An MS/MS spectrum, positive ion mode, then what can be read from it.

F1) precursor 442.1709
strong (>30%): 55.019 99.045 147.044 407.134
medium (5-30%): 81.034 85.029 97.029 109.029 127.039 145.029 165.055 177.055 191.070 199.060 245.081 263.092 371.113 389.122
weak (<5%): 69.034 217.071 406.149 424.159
Ion C20H28NO10+, likely [M+NH4]+ of C20H24O10; structure open. CE 27.5.
Peaks:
  55.019: C3H3O+
  69.034: C4H5O+
  81.034: C5H5O+
  85.029: C4H5O2+
  97.029: C5H5O2+
  99.045: C5H7O2+
  109.029: C6H5O2+
  127.039: C6H7O3+
  145.029: C9H5O2+
  147.044: C9H7O2+
  165.055: C9H9O3+
  177.055: C10H9O3+
  191.070: C11H11O3+
  199.060: C9H11O5+
  217.071: C9H13O6+
  245.081: C14H13O4+ (loss of C6H15NO6)
  263.092: C14H15O5+ (loss of C6H13NO5)
  371.113: C20H19O7+ (loss of H9NO3)
  406.149: C20H24NO8+ (loss of 2 H2O)
  407.134: C20H23O9+ (loss of H2O + NH3)
  424.159: C20H26NO9+ (loss of H2O)

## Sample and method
Species named by the depositors: Coptis chinensis
Mass spectrometer: Q Exactive
Data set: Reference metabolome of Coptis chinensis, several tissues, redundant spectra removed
